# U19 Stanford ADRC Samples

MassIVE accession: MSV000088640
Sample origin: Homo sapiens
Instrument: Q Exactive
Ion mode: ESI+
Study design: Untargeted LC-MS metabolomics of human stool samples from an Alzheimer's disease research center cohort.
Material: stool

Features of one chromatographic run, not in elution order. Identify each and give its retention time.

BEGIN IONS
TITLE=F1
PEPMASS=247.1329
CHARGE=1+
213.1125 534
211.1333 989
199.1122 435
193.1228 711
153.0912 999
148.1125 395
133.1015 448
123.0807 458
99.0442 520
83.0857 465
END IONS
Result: The ion is C15H19O3+. Retention time: 2.50 min.
Fragment ions: 199.1122: C14H15O+; 193.1228: C12H17O2+; 153.0912: C9H13O2+; 133.1015: C10H13+; 123.0807: C8H11O+; 99.0442: C5H7O2+; 83.0857: C6H11+

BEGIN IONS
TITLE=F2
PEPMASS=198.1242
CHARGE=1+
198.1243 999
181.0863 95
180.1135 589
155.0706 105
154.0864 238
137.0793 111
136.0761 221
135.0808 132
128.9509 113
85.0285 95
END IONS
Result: Ion C9H16N3O2+; neutral C9H15N3O2, RDBE 4; structure open. Retention time: 1.14 min.
Fragment ions: 198.1243: C9H16N3O2+ precursor; 180.1135: C9H14N3O+; 154.0864: C8H12NO2+; 136.0761: C8H10NO+; 85.0285: C4H5O2+

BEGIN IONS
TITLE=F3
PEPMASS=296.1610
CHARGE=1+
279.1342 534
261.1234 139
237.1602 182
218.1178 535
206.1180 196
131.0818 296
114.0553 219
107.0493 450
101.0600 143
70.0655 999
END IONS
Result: The ion is C14H22N3O4+. Retention time: 1.41 min.
Fragment ions: 279.1342: C14H19N2O4+; 261.1234: C14H17N2O3+; 237.1602: C13H21N2O2+; 218.1178: C13H16NO2+; 206.1180: C12H16NO2+; 131.0818: C5H11N2O2+; 114.0553: C5H8NO2+; 107.0493: C7H7O+; 101.0600: C5H9O2+; 70.0655: C4H8N+

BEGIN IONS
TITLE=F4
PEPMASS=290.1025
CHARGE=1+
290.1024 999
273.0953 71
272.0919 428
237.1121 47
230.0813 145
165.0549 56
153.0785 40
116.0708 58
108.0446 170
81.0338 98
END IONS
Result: The ion is C15H16NO5+. Retention time: 2.01 min.
Fragment ions: 290.1024: C15H16NO5+ precursor; 272.0919: C15H14NO4+; 230.0813: C13H12NO3+; 165.0549: C9H9O3+; 116.0708: C5H10NO2+; 108.0446: C6H6NO+; 81.0338: C5H5O+

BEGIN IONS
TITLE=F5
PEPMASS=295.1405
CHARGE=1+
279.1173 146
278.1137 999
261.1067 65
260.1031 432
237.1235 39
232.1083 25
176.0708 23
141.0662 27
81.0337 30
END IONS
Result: Ion C13H19N4O4+, likely [M+NH4]+ of C13H15N3O4; structure open. Retention time: 1.91 min.
Fragment ions: 278.1137: C13H16N3O4+; 260.1031: C13H14N3O3+

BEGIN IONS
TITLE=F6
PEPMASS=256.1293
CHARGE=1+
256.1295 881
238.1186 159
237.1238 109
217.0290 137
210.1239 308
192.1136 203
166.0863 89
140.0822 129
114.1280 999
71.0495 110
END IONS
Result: Ion C11H18N3O4+, likely [M+H]+ of C11H17N3O4; structure open. Retention time: 0.91 min.
Fragment ions: 256.1295: C11H18N3O4+ precursor; 238.1186: C11H16N3O3+; 210.1239: C10H16N3O2+; 192.1136: C10H14N3O+; 166.0863: C9H12NO2+; 140.0822: C6H10N3O+; 114.1280: C7H16N+; 71.0495: C4H7O+

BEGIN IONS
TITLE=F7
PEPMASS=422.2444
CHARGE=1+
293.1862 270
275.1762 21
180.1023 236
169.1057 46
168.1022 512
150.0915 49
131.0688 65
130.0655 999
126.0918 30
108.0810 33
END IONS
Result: Ion C25H32N3O3+, likely [M+H]+ of C25H31N3O3; structure open. Retention time: 4.27 min.
Fragment ions: 293.1862: C16H25N2O3+; 180.1023: C10H14NO2+; 168.1022: C9H14NO2+; 150.0915: C9H12NO+; 130.0655: C9H8N+

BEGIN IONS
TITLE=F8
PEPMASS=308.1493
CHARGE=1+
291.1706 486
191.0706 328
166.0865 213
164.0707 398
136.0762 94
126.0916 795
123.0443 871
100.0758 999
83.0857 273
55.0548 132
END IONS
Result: The ion is C16H22NO5+. Retention time: 2.92 min.
Fragment ions: 191.0706: C11H11O3+; 166.0865: C9H12NO2+; 164.0707: C9H10NO2+; 136.0762: C8H10NO+; 126.0916: C7H12NO+; 123.0443: C7H7O2+; 100.0758: C5H10NO+; 83.0857: C6H11+; 55.0548: C4H7+

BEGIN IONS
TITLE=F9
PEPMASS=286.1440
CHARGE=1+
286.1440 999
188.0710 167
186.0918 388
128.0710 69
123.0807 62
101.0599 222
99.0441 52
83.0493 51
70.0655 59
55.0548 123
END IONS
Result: The ion is C17H20NO3+. Retention time: 2.33 min.
Fragment ions: 286.1440: C17H20NO3+ precursor; 188.0710: C11H10NO2+; 186.0918: C12H12NO+; 128.0710: C6H10NO2+; 123.0807: C8H11O+; 101.0599: C5H9O2+; 99.0441: C5H7O2+; 83.0493: C5H7O+; 70.0655: C4H8N+; 55.0548: C4H7+

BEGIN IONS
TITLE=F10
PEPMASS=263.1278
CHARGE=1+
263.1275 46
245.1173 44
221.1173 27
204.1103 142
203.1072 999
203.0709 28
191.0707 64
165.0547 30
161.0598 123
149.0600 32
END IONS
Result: The ion is C15H19O4+. Retention time: 3.34 min.
Fragment ions: 263.1275: C15H19O4+ precursor; 245.1173: C15H17O3+; 203.1072: C13H15O2+; 191.0707: C11H11O3+; 161.0598: C10H9O2+

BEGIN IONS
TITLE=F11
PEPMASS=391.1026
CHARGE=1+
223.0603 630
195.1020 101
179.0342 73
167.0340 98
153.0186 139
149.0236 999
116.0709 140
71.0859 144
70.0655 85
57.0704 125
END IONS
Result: Ion C19H19O9+, likely [M+H]+ of C19H18O9; structure open. Retention time: 2.35 min.
Fragment ions: 223.0603: C11H11O5+; 195.1020: C11H15O3+; 179.0342: C9H7O4+; 167.0340: C8H7O4+; 153.0186: C7H5O4+; 149.0236: C8H5O3+; 71.0859: C5H11+; 57.0704: C4H9+

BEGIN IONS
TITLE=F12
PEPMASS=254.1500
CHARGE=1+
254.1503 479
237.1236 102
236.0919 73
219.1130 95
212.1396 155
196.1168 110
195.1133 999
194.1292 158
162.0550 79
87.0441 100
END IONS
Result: Ion C12H20N3O3+, likely [M+H]+ of C12H19N3O3; structure open. Class: Carboxylic acids and derivatives. Retention time: 0.82 min.
Possible structures for C12H19N3O3 [M+H]+ (probability): 0.22 CC(=O)NCCCC1NC(=O)C2CCCN2C1=O (in silico); 0.78 not listed
Fragment ions: 254.1503: C12H20N3O3+ precursor; 237.1236: C12H17N2O3+; 219.1130: C12H15N2O2+; 212.1396: C10H18N3O2+; 195.1133: C10H15N2O2+; 194.1292: C10H16N3O+; 162.0550: C9H8NO2+; 87.0441: C4H7O2+

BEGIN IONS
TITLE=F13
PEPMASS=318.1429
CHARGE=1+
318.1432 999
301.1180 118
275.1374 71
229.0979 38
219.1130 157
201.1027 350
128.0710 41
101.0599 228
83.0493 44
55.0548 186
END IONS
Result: The ion is C14H21N3NaO4+. Another ion of the same compound would help confirm this. Retention time: 1.41 min.
Fragment ions: 318.1432: C14H21N3NaO4+ precursor; 275.1374: C13H20N2NaO3+; 229.0979: C13H13N2O2+; 219.1130: C12H15N2O2+; 201.1027: C12H13N2O+; 128.0710: C6H10NO2+; 101.0599: C5H9O2+; 83.0493: C5H7O+; 55.0548: C4H7+

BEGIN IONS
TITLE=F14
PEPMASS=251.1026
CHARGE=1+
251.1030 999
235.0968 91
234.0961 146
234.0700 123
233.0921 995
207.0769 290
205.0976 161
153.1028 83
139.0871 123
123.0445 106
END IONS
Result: Ion C12H15N2O4+, likely [M+H]+ of C12H14N2O4; structure open. Retention time: 1.76 min.
Fragment ions: 251.1030: C12H15N2O4+ precursor; 233.0921: C12H13N2O3+; 207.0769: C10H11N2O3+; 205.0976: C11H13N2O2+; 153.1028: C8H13N2O+; 139.0871: C7H11N2O+; 123.0445: C7H7O2+

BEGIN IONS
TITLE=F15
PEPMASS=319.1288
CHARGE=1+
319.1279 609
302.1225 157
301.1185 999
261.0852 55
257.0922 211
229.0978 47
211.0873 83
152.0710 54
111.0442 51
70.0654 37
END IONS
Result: Best ion formula, uncertain: C16H19N2O5+. Retention time: 0.76 min.
Fragment ions: 319.1279: C16H19N2O5+ precursor; 301.1185: C16H17N2O4+; 257.0922: C14H13N2O3+; 229.0978: C13H13N2O2+; 211.0873: C13H11N2O+; 152.0710: C8H10NO2+; 111.0442: C6H7O2+

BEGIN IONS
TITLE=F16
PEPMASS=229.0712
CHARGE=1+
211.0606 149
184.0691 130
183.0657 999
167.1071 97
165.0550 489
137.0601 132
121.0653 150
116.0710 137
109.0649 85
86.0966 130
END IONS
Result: Best formula C10H12O6 as [M+H]+; not identified further. Retention time: 1.68 min.
Fragment ions: 211.0606: C10H11O5+; 183.0657: C9H11O4+; 165.0550: C9H9O3+; 137.0601: C8H9O2+; 121.0653: C8H9O+; 109.0649: C7H9O+

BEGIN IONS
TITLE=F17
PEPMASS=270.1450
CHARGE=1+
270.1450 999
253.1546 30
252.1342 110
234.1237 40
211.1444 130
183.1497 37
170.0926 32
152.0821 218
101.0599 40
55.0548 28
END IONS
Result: Best ion formula, uncertain: C12H20N3O4+. Retention time: 0.89 min.
Fragment ions: 270.1450: C12H20N3O4+ precursor; 252.1342: C12H18N3O3+; 234.1237: C12H16N3O2+; 211.1444: C11H19N2O2+; 183.1497: C10H19N2O+; 170.0926: C7H12N3O2+; 152.0821: C7H10N3O+; 101.0599: C5H9O2+; 55.0548: C4H7+

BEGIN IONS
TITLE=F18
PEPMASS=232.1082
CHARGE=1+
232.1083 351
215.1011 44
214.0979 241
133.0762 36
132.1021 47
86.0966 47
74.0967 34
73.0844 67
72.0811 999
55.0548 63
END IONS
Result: Best ion formula, uncertain: C12H14N3O2+. Retention time: 1.22 min.
Fragment ions: 232.1083: C12H14N3O2+ precursor; 214.0979: C12H12N3O+; 72.0811: C4H10N+; 55.0548: C4H7+

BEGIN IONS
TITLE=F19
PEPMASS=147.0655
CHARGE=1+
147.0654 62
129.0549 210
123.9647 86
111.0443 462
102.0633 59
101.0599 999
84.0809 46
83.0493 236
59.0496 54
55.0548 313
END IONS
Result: Putatively adipic acid (C6H10O4, [M+H]+): O=C(O)CCCCC(=O)O. Class: Fatty Acyls. Retention time: 0.94 min.
Fragment ions: 147.0654: C6H11O4+ precursor; 129.0549: C6H9O3+; 111.0443: C6H7O2+; 101.0599: C5H9O2+; 83.0493: C5H7O+; 59.0496: C3H7O+; 55.0548: C4H7+

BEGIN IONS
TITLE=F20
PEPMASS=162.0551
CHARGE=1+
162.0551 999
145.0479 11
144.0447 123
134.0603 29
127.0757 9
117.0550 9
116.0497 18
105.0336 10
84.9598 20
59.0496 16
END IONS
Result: The ion is C9H8NO2+. Retention time: 0.81 min.
Fragment ions: 162.0551: C9H8NO2+ precursor; 144.0447: C9H6NO+; 134.0603: C8H8NO+; 116.0497: C8H6N+; 105.0336: C7H5O+

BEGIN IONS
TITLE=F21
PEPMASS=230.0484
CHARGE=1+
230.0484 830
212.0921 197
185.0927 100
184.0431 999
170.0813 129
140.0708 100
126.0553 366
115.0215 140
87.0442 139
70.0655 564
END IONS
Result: The ion is C9H12NO4S+. Class: Carboxylic acids and derivatives. Retention time: 0.68 min.
Fragment ions: 230.0484: C9H12NO4S+ precursor; 184.0431: C8H10NO2S+; 170.0813: C8H12NO3+; 140.0708: C7H10NO2+; 126.0553: C6H8NO2+; 115.0215: C5H7OS+; 87.0442: C4H7O2+; 70.0655: C4H8N+

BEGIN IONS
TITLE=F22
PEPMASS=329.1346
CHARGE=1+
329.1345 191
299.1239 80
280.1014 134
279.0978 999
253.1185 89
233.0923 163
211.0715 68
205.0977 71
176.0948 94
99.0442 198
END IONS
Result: Ion C14H21N2O7+, likely [M+H]+ of C14H20N2O7; structure open. Retention time: 2.25 min.
Possible structures for C14H20N2O7 [M+H]+ (probability): 0.21 CC=C(NC1=C(OC)C(=NCC(=O)O)CC(O)(CO)C1)C(=O)O; 0.07 COC1=C(NC(C(=O)O)C(C)O)C=C(CO)CC1=NCC(=O)O (in silico); 0.72 not listed
Fragment ions: 329.1345: C14H21N2O7+ precursor; 299.1239: C13H19N2O6+; 279.0978: C13H15N2O5+; 253.1185: C12H17N2O4+; 233.0923: C12H13N2O3+; 211.0715: C9H11N2O4+; 205.0977: C11H13N2O2+; 99.0442: C5H7O2+

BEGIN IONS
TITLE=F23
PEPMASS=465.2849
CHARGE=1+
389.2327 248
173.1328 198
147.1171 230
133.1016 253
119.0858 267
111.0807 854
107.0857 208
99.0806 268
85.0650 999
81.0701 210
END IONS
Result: The ion is C26H41O7+. Retention time: 3.57 min.
Fragment ions: 389.2327: C23H33O5+; 173.1328: C13H17+; 147.1171: C11H15+; 133.1016: C10H13+; 119.0858: C9H11+; 111.0807: C7H11O+; 107.0857: C8H11+; 99.0806: C6H11O+; 85.0650: C5H9O+; 81.0701: C6H9+

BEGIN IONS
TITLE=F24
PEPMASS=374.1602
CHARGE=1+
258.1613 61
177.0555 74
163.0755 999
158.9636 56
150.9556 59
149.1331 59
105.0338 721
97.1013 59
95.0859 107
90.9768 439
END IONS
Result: Ion C20H24NO6+, likely [M+NH4]+ of C20H20O6; structure open. Class: Benzene and substituted derivatives. Retention time: 5.57 min.
Fragment ions: 177.0555: C10H9O3+; 163.0755: C10H11O2+; 149.1331: C11H17+; 105.0338: C7H5O+; 97.1013: C7H13+; 95.0859: C7H11+

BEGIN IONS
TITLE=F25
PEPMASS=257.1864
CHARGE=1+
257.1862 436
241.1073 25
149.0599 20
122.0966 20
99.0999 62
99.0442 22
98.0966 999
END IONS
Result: Ion C13H25N2O3+, likely [M+H]+ of C13H24N2O3; structure open. Class: Carboxylic acids and derivatives. Retention time: 2.02 min.
Fragment ions: 257.1862: C13H25N2O3+ precursor; 98.0966: C6H12N+

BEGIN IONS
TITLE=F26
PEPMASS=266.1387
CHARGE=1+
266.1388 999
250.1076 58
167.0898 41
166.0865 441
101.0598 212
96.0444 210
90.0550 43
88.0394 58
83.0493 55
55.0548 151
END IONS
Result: Best ion formula, uncertain: C14H20NO4+. Retention time: 0.78 min.
Fragment ions: 266.1388: C14H20NO4+ precursor; 250.1076: C13H16NO4+; 166.0865: C9H12NO2+; 101.0598: C5H9O2+; 96.0444: C5H6NO+; 90.0550: C3H8NO2+; 88.0394: C3H6NO2+; 83.0493: C5H7O+; 55.0548: C4H7+

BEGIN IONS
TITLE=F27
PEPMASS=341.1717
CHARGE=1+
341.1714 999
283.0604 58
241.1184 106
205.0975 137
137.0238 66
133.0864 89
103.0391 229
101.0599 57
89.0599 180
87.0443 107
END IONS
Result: Ion C16H25N2O6+, likely [M+H]+ of C16H24N2O6; structure open. Retention time: 2.27 min.
Fragment ions: 341.1714: C16H25N2O6+ precursor; 241.1184: C11H17N2O4+; 205.0975: C11H13N2O2+; 137.0238: C7H5O3+; 133.0864: C6H13O3+; 103.0391: C4H7O3+; 101.0599: C5H9O2+; 89.0599: C4H9O2+; 87.0443: C4H7O2+

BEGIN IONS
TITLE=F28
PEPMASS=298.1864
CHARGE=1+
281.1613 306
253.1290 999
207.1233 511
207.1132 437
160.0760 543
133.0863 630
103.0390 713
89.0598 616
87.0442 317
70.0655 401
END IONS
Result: The ion is C12H28NO7+. Retention time: 1.16 min.
Fragment ions: 281.1613: C12H25O7+; 253.1290: C10H21O7+; 207.1233: C9H19O5+; 160.0760: C10H10NO+; 133.0863: C6H13O3+; 103.0390: C4H7O3+; 89.0598: C4H9O2+; 87.0442: C4H7O2+

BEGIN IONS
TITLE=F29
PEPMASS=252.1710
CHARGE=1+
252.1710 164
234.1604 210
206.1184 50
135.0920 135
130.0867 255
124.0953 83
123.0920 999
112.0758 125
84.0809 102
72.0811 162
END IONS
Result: The ion is C13H22N3O2+. Retention time: 1.57 min.
Fragment ions: 252.1710: C13H22N3O2+ precursor; 234.1604: C13H20N3O+; 206.1184: C12H16NO2+; 135.0920: C8H11N2+; 130.0867: C6H12NO2+; 123.0920: C7H11N2+; 112.0758: C6H10NO+; 84.0809: C5H10N+; 72.0811: C4H10N+

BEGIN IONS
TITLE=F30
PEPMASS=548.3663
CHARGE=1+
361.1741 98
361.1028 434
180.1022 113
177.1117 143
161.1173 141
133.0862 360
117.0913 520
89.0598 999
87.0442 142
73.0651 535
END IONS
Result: Ion C24H54NO12+, likely [M+NH4]+ of C24H50O12; structure open. Class: Organooxygen compounds. Retention time: 3.05 min.
Possible structures for C24H50O12 [M+NH4]+ (probability): 0.20 CCOCCOCCOCCOCCOCCOCCOCCOCCOCCOCCOCCO (in silico); 0.03 CCC(O)COCCOCCOCCOCCOCCOCCOCCOCCOCCOCCO; 0.77 not listed
Fragment ions: 180.1022: C10H14NO2+; 177.1117: C8H17O4+; 161.1173: C8H17O3+; 133.0862: C6H13O3+; 117.0913: C6H13O2+; 89.0598: C4H9O2+; 87.0442: C4H7O2+; 73.0651: C4H9O+
